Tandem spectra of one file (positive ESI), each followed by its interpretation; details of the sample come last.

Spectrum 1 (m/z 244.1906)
81.0704[7%] [C6H9+ (C7H17NO3 lost)] 83.0861[6%] [C6H11+ (C7H15NO3 lost)] 93.0703[2%]
95.0859[7%] [C7H11+ (C6H15NO3 lost)] 97.0652[2%] 97.1016[4%] [C7H13+ (C6H13NO3 lost)]
107.0859[6%] [C8H11+ (C5H15NO3 lost)] 111.0807[2%] 121.1014[5%] [C9H13+ (C4H13NO3 lost)]
124.1121[2%] 163.1480[14%] [C12H19+ (CH7NO3 lost)] 173.1325[4%] [C13H17+ (H9NO3 lost)]
180.1746[28%] [C12H22N+ (CH2O2 + H2O lost)] 181.1586[5%] [C12H21O+ (CH5NO2 lost)] 198.1851[5%] [C12H24NO+ (CH2O2 lost)]
208.1694[11%] [C13H22NO+ (2 H2O lost)] 226.1800[100%] [C13H24NO2+ (H2O lost)]
ID: Ion C13H26NO3+, likely [M+H]+ of C13H25NO3; structure open. Confidence 0.99. Retention time: 7.4 min.
Chance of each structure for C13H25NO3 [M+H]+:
- 13-amino-13-oxotridecanoic acid, NC(=O)CCCCCCCCCCCC(=O)O (in silico) 21%
- not listed 79%

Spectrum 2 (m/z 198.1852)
81.0704[12%] [C6H9+ (C6H15NO lost)] 83.0861[15%] [C6H11+ (C6H13NO lost)] 91.0548[100%] [C7H7+ (C5H17NO lost)]
93.0705[10%] [C7H9+ (C5H15NO lost)] 95.0860[12%] [C7H11+ (C5H13NO lost)] 97.0652[11%] [C6H9O+ (C6H15N lost)]
97.1017[11%] [C7H13+ (C5H11NO lost)] 100.0766[10%] [C5H10NO+ (C7H14 lost)] 107.0861[11%] [C8H11+ (C4H13NO lost)]
115.9645[10%] 124.0844[9%] 126.9556[11%]
135.1171[17%] [C10H15+ (C2H9NO lost)] 152.1435[19%] [C10H18N+ (C2H6O lost)] 163.1485[21%] [C12H19+ (H2O + NH3 lost)]
180.1114[11%] 181.1593[16%] [C12H21O+ (NH3 lost)] 198.1857[24%] [precursor]
ID: The ion is C12H24NO+. Confidence 0.99. Retention time: 7.4 min.

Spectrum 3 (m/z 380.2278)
79.0548[15%] [C6H7+] 83.0499[10%] [C5H7O+] 93.0704[12%] [C7H9+]
95.0497[14%] [C6H7O+] 95.0860[24%] [C7H11+] 97.0653[100%] [C6H9O+]
99.0445[67%] [C5H7O2+] 101.0602[96%] [C5H9O2+] 111.0810[45%] [C7H11O+]
113.0601[66%] [C6H9O2+] 115.0759[22%] [C6H11O2+] 121.1013[11%] [C9H13+]
123.0807[30%] [C8H11O+] 125.0597[9%] [C7H9O2+] 131.0708[8%] [C6H11O3+]
137.0959[9%] [C9H13O+] 157.0866[11%] [C8H13O3+] 171.1022[13%] [C9H15O3+]
ID: Ion C17H34NO8+, likely [M+NH4]+ of C17H30O8; structure open. Confidence 0.93. Retention time: 7.4 min.

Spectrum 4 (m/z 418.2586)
75.0448[7%] [C3H7O2+] 97.0654[10%] [C6H9O+] 99.0444[6%] [C5H7O2+]
107.0498[5%] [C7H7O+] 109.0653[8%] [C7H9O+] 111.0808[6%] [C7H11O+]
121.1016[5%] [C9H13+] 123.0808[10%] [C8H11O+] 135.0805[97%] [C9H11O+]
137.0960[6%] [C9H13O+] 139.0754[5%] [C8H11O2+] 161.0962[11%] [C11H13O+]
173.0963[16%] [C12H13O+] 191.1080[5%] [C12H15O2+] 209.1174[33%] [C12H17O3+]
251.1647[16%] [C15H23O3+ (C9H13NO2 lost)] 376.2123[45%] [C21H30NO5+ (C3H6 lost)] 418.2593[100%] [precursor]
ID: The ion is C24H36NO5+. Likely class: Benzene and substituted derivatives. Confidence 1.00. Retention time: 7.4 min.

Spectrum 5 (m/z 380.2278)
75.0447[8%] [C3H7O2+] 79.0549[10%] [C6H7+] 85.0654[14%] [C5H9O+]
95.0498[8%] [C6H7O+] 95.0859[16%] [C7H11+] 97.0653[92%] [C6H9O+]
99.0446[57%] [C5H7O2+] 101.0601[100%] [C5H9O2+] 111.0806[28%] [C7H11O+]
113.0600[45%] [C6H9O2+] 115.0758[33%] [C6H11O2+] 119.0859[9%] [C9H11+]
121.1012[12%] [C9H13+] 123.0805[42%] [C8H11O+] 137.0966[12%] [C9H13O+]
141.0909[10%] [C8H13O2+] 265.0823[19%] 266.0833[26%]
ID: Ion C17H34NO8+, likely [M+NH4]+ of C17H30O8; structure open. Confidence 0.90. Retention time: 7.5 min.

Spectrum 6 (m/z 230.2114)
81.0706[32%] [C6H9+ (C7H19NO2 lost)] 83.0861[34%] [C6H11+ (C7H17NO2 lost)] 95.0861[42%] [C7H11+ (C6H17NO2 lost)]
97.0654[27%] [C6H9O+ (C7H19NO lost)] 97.1018[44%] [C7H13+ (C6H15NO2 lost)] 107.0861[25%] [C8H11+ (C5H17NO2 lost)]
109.1012[16%] [C8H13+ (C5H15NO2 lost)] 111.0807[23%] [C7H11O+ (C6H17NO lost)] 121.1017[56%] [C9H13+ (C4H15NO2 lost)]
124.0867[18%] 125.0966[25%] [C8H13O+ (C5H15NO lost)] 135.1167[43%] [C10H15+ (C3H13NO2 lost)]
139.1115[23%] 177.1638[100%] [C13H21+ (2 H2O + NH3 lost)] 195.1384[31%]
195.1744[64%] [C13H23O+ (H2O + NH3 lost)] 212.2013[38%] [C13H26NO+ (H2O lost)] 230.2113[24%] [precursor]
ID: Ion C13H28NO2+, likely [M+H]+ of C13H27NO2; structure open. Confidence 0.78. Retention time: 7.6 min.
Chance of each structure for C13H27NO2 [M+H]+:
- NC(=O)CCCCCCCCCCCCO (in silico) 7%
- 13-amino-tridecanoic acid, NCCCCCCCCCCCCC(=O)O 5%
- 12-aminotridecanoic acid, CC(N)CCCCCCCCCCC(=O)O 5%
- not listed 83%

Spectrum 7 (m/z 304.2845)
83.0862[7%] [C6H11+] 85.0291[3%] [C4H5O2+] 88.0763[8%] [C4H10NO+]
90.9771[6%] 97.0652[3%] [C6H9O+] 97.1018[5%] [C7H13+]
99.0446[3%] [C5H7O2+] 99.0809[3%] [C6H11O+] 105.0703[2%] [C8H9+ (C9H29NO3 lost)]
106.0867[37%] [C4H12NO2+ (C13H26O lost)] 111.0809[2%] [C7H11O+ (C10H27NO2 lost)] 111.1173[2%] [C8H15+ (C9H23NO3 lost)]
113.0600[3%] [C6H9O2+ (C11H29NO lost)] 118.0865[16%] [C5H12NO2+ (C12H26O lost)] 121.1015[3%] [C9H13+ (C8H25NO3 lost)]
167.1068[2%] 286.2740[29%] [C17H36NO2+ (H2O lost)] 304.2846[100%] [precursor]
ID: The ion is C17H38NO3+. Confidence 0.99. Retention time: 7.7 min.
Chance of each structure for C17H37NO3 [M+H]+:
- CCCCCCCCCCC(O)CCN(CCO)CCO (in silico) 6%
- CCCCCCCCCCCC(O)CN(CCO)CCO (in silico) 6%
- not listed 88%

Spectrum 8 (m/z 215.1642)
81.0704[8%] [C6H9+ (C6H14O3 lost)] 83.0860[9%] [C6H11+ (C6H12O3 lost)] 93.0704[5%] [C7H9+ (C5H14O3 lost)]
95.0860[100%] [C7H11+ (C5H12O3 lost)] 97.0654[6%] [C6H9O+ (C6H14O2 lost)] 99.0809[4%]
109.0649[4%] 109.1015[5%] [C8H13+ (C4H10O3 lost)] 113.0966[5%] [C7H13O+ (C5H10O2 lost)]
123.0806[12%] 127.0758[4%] [C7H11O2+ (C5H12O lost)] 132.9031[5%]
137.1325[34%] [C10H17+ (C2H6O3 lost)] 141.0913[11%] [C8H13O2+ (C4H10O lost)] 151.1484[5%] [C11H19+ (CH2O2 + H2O lost)]
155.1430[70%] [C10H19O+ (C2H4O2 lost)] 169.1587[13%] [C11H21O+ (CH2O2 lost)] 197.1535[37%] [C12H21O2+ (H2O lost)]
ID: Ion C12H23O3+, likely [M+H]+ of C12H22O3; structure open. Confidence 0.94. Retention time: 7.8 min.

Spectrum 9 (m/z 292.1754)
93.0703[2%] 95.0860[100%] [C7H11+ (C6H15NO6 lost)] 155.1066[11%] [C9H15O2+ (C4H11NO4 lost)]
215.1278[17%] [C11H19O4+ (C2H7NO2 lost)]
ID: The ion is C13H26NO6+. Confidence 1.00. Retention time: 7.9 min.

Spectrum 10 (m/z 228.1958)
81.0705[42%] [C6H9+ (C7H17NO2 lost)] 83.0861[32%] [C6H11+ (C7H15NO2 lost)] 90.9772[14%]
93.0705[12%] [C7H9+ (C6H17NO2 lost)] 95.0860[100%] [C7H11+ (C6H15NO2 lost)] 97.1018[26%] [C7H13+ (C6H13NO2 lost)]
107.0858[11%] [C8H11+ (C5H15NO2 lost)] 109.1015[60%] [C8H13+ (C5H13NO2 lost)] 111.0808[14%] [C7H11O+ (C6H15NO lost)]
119.0857[22%] [C9H11+ (C4H15NO2 lost)] 133.1012[23%] [C10H13+ (C3H13NO2 lost)] 147.1168[12%] [C11H15+ (C2H11NO2 lost)]
151.1481[10%] [C11H19+ (C2H7NO2 lost)] 163.9406[12%] 163.9647[11%]
175.1482[64%] [C13H19+ (2 H2O + NH3 lost)] 193.1592[28%] [C13H21O+ (H2O + NH3 lost)] 228.1962[14%] [precursor]
ID: The ion is C13H26NO2+. Likely class: Fatty Acyls. Confidence 1.00. Retention time: 7.9 min.

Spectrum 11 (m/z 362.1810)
87.0446[17%] [C4H7O2+] 95.0861[3%] 99.0448[2%]
99.0812[4%] [C6H11O+] 113.0604[2%] 123.0809[5%] [C8H11O+]
151.1125[2%] 155.0703[100%] [C8H11O3+] 173.0811[14%] [C8H13O4+ (C8H15NO4 lost)]
241.1074[11%] [C12H17O5+ (C4H11NO3 lost)] 259.1176[20%] [C12H19O6+ (C4H9NO2 lost)] 312.8476[3%]
345.1538[22%]
ID: Ion C16H28NO8+, likely [M+NH4]+ of C16H24O8; structure open. Confidence 0.98. Retention time: 8.0 min.
Chance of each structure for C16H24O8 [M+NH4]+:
- CC1CC(=O)OC(C)CC(=O)OC(C)CC(=O)OC(C)CC(=O)O1 46%
- not listed 54%

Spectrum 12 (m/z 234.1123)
84.9602[5%] 91.0546[4%] [C7H7+ (C6H9NO3 lost)] 100.0397[16%] [C4H6NO2+ (C9H10O lost)]
107.0495[13%] [C7H7O+ (C6H9NO2 lost)] 117.0701[8%] [C9H9+ (C4H7NO3 lost)] 130.0777[4%]
131.0495[4%] [C9H7O+ (C4H9NO2 lost)] 133.0651[4%] 135.0806[89%] [C9H11O+ (C4H5NO2 lost)]
143.0855[4%] [C11H11+ (C2H5NO3 lost)] 145.0648[16%] [C10H9O+ (C3H7NO2 lost)] 145.1012[20%] [C11H13+ (C2H3NO3 lost)]
147.0806[25%] [C10H11O+ (C3H5NO2 lost)] 155.0853[13%] [C12H11+ (CH5NO3 lost)] 161.0963[36%] [C11H13O+ (C2H3NO2 lost)]
173.0962[100%] [C12H13O+ (CH3NO2 lost)] 210.9508[6%] 234.1125[87%] [precursor]
ID: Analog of Metaxalone (Cc1cc(C)cc(OCC2CNC(=O)O2)c1); mass difference +12.0000, +C. Likely C13H15NO3, observed as [M+H]+. The link is tentative. Retention time: 8.1 min.

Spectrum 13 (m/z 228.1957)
81.0705[40%] [C6H9+ (C7H17NO2 lost)] 83.0861[34%] [C6H11+ (C7H15NO2 lost)] 93.0703[13%] [C7H9+ (C6H17NO2 lost)]
95.0860[100%] [C7H11+ (C6H15NO2 lost)] 97.0652[9%] [C6H9O+ (C7H17NO lost)] 97.1016[28%] [C7H13+ (C6H13NO2 lost)]
109.1015[65%] [C8H13+ (C5H13NO2 lost)] 111.0807[10%] [C7H11O+ (C6H15NO lost)] 119.0857[20%] [C9H11+ (C4H15NO2 lost)]
123.1170[9%] [C9H15+ (C4H11NO2 lost)] 133.1012[24%] [C10H13+ (C3H13NO2 lost)] 137.0961[9%]
147.1168[15%] [C11H15+ (C2H11NO2 lost)] 151.1480[11%] [C11H19+ (C2H7NO2 lost)] 175.1481[74%] [C13H19+ (2 H2O + NH3 lost)]
193.1586[31%] [C13H21O+ (H2O + NH3 lost)] 211.1691[11%] [C13H23O2+ (NH3 lost)] 228.1956[15%] [precursor]
ID: The ion is C13H26NO2+. Confidence 1.00. Retention time: 8.2 min.

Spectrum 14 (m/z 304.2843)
81.0704[2%] 83.0861[3%] [C6H11+] 88.0761[3%] [C4H10NO+]
90.9770[3%] 95.0857[1%] 97.1016[3%] [C7H13+]
105.0703[2%] 106.0868[6%] [C4H12NO2+ (C13H26O lost)] 107.0857[1%]
118.0865[56%] [C5H12NO2+ (C12H26O lost)] 121.1018[1%] 286.2740[22%] [C17H36NO2+ (H2O lost)]
304.2849[100%] [precursor]
ID: The ion is C17H38NO3+. Confidence 0.99. Retention time: 8.2 min.
Chance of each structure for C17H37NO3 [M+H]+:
- CCCCCCCCCCC(O)CCN(CCO)CCO (in silico) 6%
- CCCCCCCCCCCC(O)CN(CCO)CCO (in silico) 6%
- not listed 88%

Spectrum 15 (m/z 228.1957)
81.0705[40%] [C6H9+ (C7H17NO2 lost)] 83.0861[35%] [C6H11+ (C7H15NO2 lost)] 93.0703[13%] [C7H9+ (C6H17NO2 lost)]
95.0860[100%] [C7H11+ (C6H15NO2 lost)] 97.1016[27%] [C7H13+ (C6H13NO2 lost)] 107.0859[8%] [C8H11+ (C5H15NO2 lost)]
109.1015[65%] [C8H13+ (C5H13NO2 lost)] 111.0807[11%] [C7H11O+ (C6H15NO lost)] 119.0857[19%] [C9H11+ (C4H15NO2 lost)]
133.1012[24%] [C10H13+ (C3H13NO2 lost)] 137.0962[8%] 147.1168[13%] [C11H15+ (C2H11NO2 lost)]
149.1325[8%] [C11H17+ (C2H9NO2 lost)] 151.1480[12%] [C11H19+ (C2H7NO2 lost)] 175.1481[77%] [C13H19+ (2 H2O + NH3 lost)]
193.1587[31%] [C13H21O+ (H2O + NH3 lost)] 211.1692[11%] [C13H23O2+ (NH3 lost)] 228.1958[17%] [precursor]
ID: The ion is C13H26NO2+. Confidence 1.00. Retention time: 8.2 min.

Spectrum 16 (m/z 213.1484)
81.0705[7%] [C6H9+ (C6H12O3 lost)] 83.0862[7%] [C6H11+ (C6H10O3 lost)] 84.9601[8%]
87.0810[7%] [C5H11O+ (C7H10O2 lost)] 88.0763[27%] 97.0654[10%] [C6H9O+ (C6H12O2 lost)]
99.0809[43%] [C6H11O+ (C6H10O2 lost)] 107.0860[7%] [C8H11+ (C4H10O3 lost)] 109.0652[12%] [C7H9O+ (C5H12O2 lost)]
111.0810[12%] [C7H11O+ (C5H10O2 lost)] 121.1015[7%] [C9H13+ (C3H8O3 lost)] 127.0753[11%] [C7H11O2+ (C5H10O lost)]
135.1171[6%] [C10H15+ (C2H6O3 lost)] 139.0755[6%] [C8H11O2+ (C4H10O lost)] 141.0910[100%] [C8H13O2+ (C4H8O lost)]
149.0964[5%] [C10H13O+ (C2H8O2 lost)] 177.0912[7%] 195.1387[9%] [C12H19O2+ (H2O lost)]
ID: The ion is C12H21O3+. Confidence 1.00. Retention time: 8.5 min.

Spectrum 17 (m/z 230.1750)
83.0860[5%] [C6H11+ (C6H13NO3 lost)] 87.0808[5%] [C5H11O+ (C7H13NO2 lost)] 93.0703[3%]
97.0654[7%] [C6H9O+ (C6H15NO2 lost)] 99.0809[22%] [C6H11O+ (C6H13NO2 lost)] 109.0651[7%] [C7H9O+ (C5H15NO2 lost)]
111.0809[7%] [C7H11O+ (C5H13NO2 lost)] 115.0754[5%] [C6H11O2+ (C6H13NO lost)] 124.0873[7%]
125.1325[4%] 127.0755[12%] [C7H11O2+ (C5H13NO lost)] 129.0912[12%] [C7H13O2+ (C5H11NO lost)]
139.0752[3%] 141.0911[96%] [C8H13O2+ (C4H11NO lost)] 153.1274[3%]
195.1381[5%] [C12H19O2+ (H2O + NH3 lost)] 212.2373[2%] 213.1486[100%] [C12H21O3+ (NH3 lost)]
ID: Ion C12H24NO3+, likely [M+NH4]+ of C12H20O3; structure open. Confidence 0.94. Retention time: 8.5 min.

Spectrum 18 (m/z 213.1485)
81.0705[5%] [C6H9+ (C6H12O3 lost)] 83.0861[7%] [C6H11+ (C6H10O3 lost)] 84.9603[8%]
88.0763[21%] 93.0704[6%] [C7H9+ (C5H12O3 lost)] 95.0860[5%] [C7H11+ (C5H10O3 lost)]
97.0654[4%] 107.0858[5%] [C8H11+ (C4H10O3 lost)] 109.0650[7%] [C7H9O+ (C5H12O2 lost)]
109.1015[4%] [C8H13+ (C4H8O3 lost)] 111.0806[7%] [C7H11O+ (C5H10O2 lost)] 121.1015[5%] [C9H13+ (C3H8O3 lost)]
127.0756[100%] [C7H11O2+ (C5H10O lost)] 139.0751[11%] [C8H11O2+ (C4H10O lost)] 149.0959[5%] [C10H13O+ (C2H8O2 lost)]
177.1279[4%] [C12H17O+ (2 H2O lost)] 195.1381[51%] [C12H19O2+ (H2O lost)] 213.1458[15%]
ID: The ion is C12H21O3+. Confidence 1.00. Retention time: 8.7 min.

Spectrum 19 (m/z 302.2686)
85.1018[6%] [C6H13+] 88.0763[7%] [C4H10NO+] 102.0553[4%] [C4H8NO2+]
120.0658[40%] [C4H10NO3+ (C13H26 lost)] 240.2323[2%] [C15H30NO+ (C2H6O2 lost)] 241.2355[11%]
256.2636[4%] [C16H34NO+ (CH2O2 lost)] 267.1956[2%] 284.2592[4%] [C17H34NO2+ (H2O lost)]
302.2690[100%] [precursor]
ID: Ion C17H36NO3+, likely [M+H]+ of C17H35NO3; structure open. Confidence 0.87. Retention time: 8.8 min.
Chance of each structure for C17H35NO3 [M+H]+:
- CCCCCCCCCCCCCNC(C(=O)O)C(C)O 10%
- not listed 90%

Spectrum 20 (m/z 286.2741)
81.0705[2%] 83.0863[2%] [C6H11+] 85.1018[3%] [C6H13+]
86.0606[11%] [C4H8NO+] 88.0763[5%] [C4H10NO+ (C13H26O lost)] 97.0658[1%]
97.1018[1%] 100.0760[9%] [C5H10NO+ (C12H26O lost)] 102.0918[2%] [C5H12NO+ (C12H24O lost)]
106.0867[4%] [C4H12NO2+ (C13H24 lost)] 118.0868[2%] [C5H12NO2+ (C12H24 lost)] 241.2365[4%]
245.0782[32%] 245.2664[2%] 268.2298[4%]
268.2634[43%] [C17H34NO+ (H2O lost)] 269.1743[1%] 286.2755[100%] [precursor]
ID: The ion is C17H36NO2+. Confidence 1.00. Retention time: 8.9 min.

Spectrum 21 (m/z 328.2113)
107.0859[10%] [C8H11+] 149.0962[33%] [C10H13O+ (C7H17NO4 lost)] 165.0913[11%] [C10H13O2+ (C7H17NO3 lost)]
181.0504[8%] 191.1068[15%] 199.0616[8%]
199.1492[7%] 201.1637[22%] 215.1440[8%] [C15H19O+ (C2H11NO4 lost)]
219.1019[13%] 229.1587[62%] [C16H21O+ (CH9NO4 lost)] 231.1758[9%]
247.1692[43%] [C16H23O2+ (CH7NO3 lost)] 257.1536[24%] [C17H21O2+ (H9NO3 lost)] 265.1801[32%] [C16H25O3+ (CH5NO2 lost)]
275.1642[100%] [C17H23O3+ (2 H2O + NH3 lost)] 293.1747[80%] [C17H25O4+ (H2O + NH3 lost)] 311.1851[41%]
ID: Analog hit: Isolactarorufin | CC1(C)CC2C(C1)C(C)(O)C13CC1(COC3=O)C2O | [M+NH4]+ | delta +44.0262 | +C2H4O. Ion C17H30NO5+, neutral C17H26O5. The link is tentative. Retention time: 9.0 min.

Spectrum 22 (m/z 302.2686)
85.1018[6%] [C6H13+] 88.0763[8%] [C4H10NO+] 102.0554[6%] [C4H8NO2+]
120.0658[36%] [C4H10NO3+ (C13H26 lost)] 256.2634[11%] [C16H34NO+ (CH2O2 lost)] 284.2586[1%]
302.2690[100%] [precursor]
ID: Ion C17H36NO3+, likely [M+H]+ of C17H35NO3; structure open. Confidence 0.89. Retention time: 9.1 min.
Chance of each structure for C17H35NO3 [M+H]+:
- CCCCCCCCCCCCCNC(C(=O)O)C(C)O 10%
- not listed 90%

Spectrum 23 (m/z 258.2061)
76.0399[7%] [C2H6NO2+ (C12H22O lost)] 76.0764[7%] [C3H10NO+ (C11H18O2 lost)] 81.0704[9%] [C6H9+ (C8H19NO3 lost)]
83.0861[7%] [C6H11+ (C8H17NO3 lost)] 85.1017[5%] [C6H13+ (C8H15NO3 lost)] 93.0703[4%]
95.0860[7%] [C7H11+ (C7H17NO3 lost)] 97.1017[5%] [C7H13+ (C7H15NO3 lost)] 107.0859[8%] [C8H11+ (C6H17NO3 lost)]
121.1014[8%] [C9H13+ (C5H15NO3 lost)] 163.1481[21%] [C12H19+ (C2H9NO3 lost)] 173.1325[8%] [C13H17+ (CH11NO3 lost)]
180.1746[24%] [C12H22N+ (C2H6O3 lost)] 181.1587[11%] [C12H21O+ (C2H7NO2 lost)] 198.1851[4%] [C12H24NO+ (C2H4O2 lost)]
208.1696[10%] [C13H22NO+ (CH6O2 lost)] 223.1695[3%] 226.1801[100%] [C13H24NO2+ (CH4O lost)]
ID: The ion is C14H28NO3+. Confidence 1.00. Retention time: 9.1 min.

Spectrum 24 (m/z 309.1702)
101.0236[2%] 123.0806[3%] [C8H11O+ (C9H14O4 lost)] 207.1015[20%]
263.1642[100%] [C16H23O3+ (CH2O2 lost)] 291.1590[98%] [C17H23O4+ (H2O lost)] 309.1689[27%] [precursor]
ID: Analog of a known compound (CC(C(=O)O)=C1CCC2(C)CCC(O)C(C)C2C1=O); mass difference +42.0106, +C2H2O. Formula C17H24O5, [M+H]+. The link is tentative. Retention time: 9.2 min.

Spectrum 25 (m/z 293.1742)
90.9772[4%] 95.0860[3%] 111.0444[4%]
121.1016[4%] [C9H13+ (C8H12O4 lost)] 123.0808[8%] [C8H11O+ (C9H14O3 lost)] 149.0962[4%]
153.0552[5%] [C8H9O3+ (C9H16O lost)] 157.1018[6%] [C12H13+ (C5H12O4 lost)] 163.1122[4%]
181.0490[9%] 191.1066[10%] [C12H15O2+ (C5H10O2 lost)] 209.1173[24%] [C12H17O3+ (C5H8O lost)]
219.1021[5%] [C13H15O3+ (C4H10O lost)] 219.1743[7%] [C15H23O+ (C2H2O3 lost)] 237.1122[28%] [C13H17O4+ (C4H8 lost)]
247.1694[26%] [C16H23O2+ (CH2O2 lost)] 275.1643[100%] [C17H23O3+ (H2O lost)] 293.1740[71%] [precursor]
ID: Ion C17H25O4+, likely [M+H]+ of C17H24O4; structure open. Confidence 0.79. Retention time: 9.2 min.

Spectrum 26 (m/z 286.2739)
85.1018[3%] 86.0606[26%] [C4H8NO+] 100.0761[32%] [C5H10NO+ (C12H26O lost)]
104.0711[3%] 118.0865[3%] 268.2635[100%] [C17H34NO+ (H2O lost)]
286.2746[55%] [precursor]
ID: Ion C17H36NO2+, likely [M+H]+ of C17H35NO2; structure open. Confidence 0.90. Retention time: 9.3 min.

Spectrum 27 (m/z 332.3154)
85.1017[1%] 88.0763[21%] [C4H10NO+] 98.9846[2%]
102.0916[1%] [C5H12NO+] 118.0866[1%] [C5H12NO2+] 132.1019[2%] [C6H14NO2+]
150.1125[6%] [C6H16NO3+ (C13H26 lost)] 270.2791[21%] [C17H36NO+ (C2H6O2 lost)] 271.2824[1%]
314.3053[3%] [C19H40NO2+ (H2O lost)] 332.3160[100%] [precursor]
ID: Ion C19H42NO3+, likely [M+H]+ of C19H41NO3; structure open. Confidence 0.84. Retention time: 9.3 min.
Chance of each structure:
- CCCCCCCCCCCCCN(CCO)CCOCCO as [M+H]+ (in silico) 19%
- tris(2-hydroxyethyl)-tridecylazanium, CCCCCCCCCCCCC[N+](CCO)(CCO)CCO as [M]+ 8%
- not listed 73%

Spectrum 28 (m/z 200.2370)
85.1017[59%] [C6H13+ (C7H17N lost)] 88.9689[2%] 90.9771[8%]
99.1171[1%] 128.9509[13%] 135.9453[3%]
146.9613[5%] 153.9561[2%] 158.9613[4%]
176.9716[2%] 200.2373[100%] [precursor]
ID: The ion is C13H30N+. Confidence 0.93. Retention time: 9.4 min.

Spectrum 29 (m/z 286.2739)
85.1018[2%] 86.0606[24%] [C4H8NO+] 88.0762[3%]
100.0762[15%] [C5H10NO+ (C12H26O lost)] 104.0710[5%] [C4H10NO2+ (C13H26 lost)] 226.2529[2%]
245.2667[3%] 268.2634[100%] [C17H34NO+ (H2O lost)] 286.2753[65%] [precursor]
ID: Ion C17H36NO2+, likely [M+H]+ of C17H35NO2; structure open. Confidence 0.89. Retention time: 9.5 min.

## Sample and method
MS platform: Q Exactive
Run details: method: positive mode; run type: blank
Data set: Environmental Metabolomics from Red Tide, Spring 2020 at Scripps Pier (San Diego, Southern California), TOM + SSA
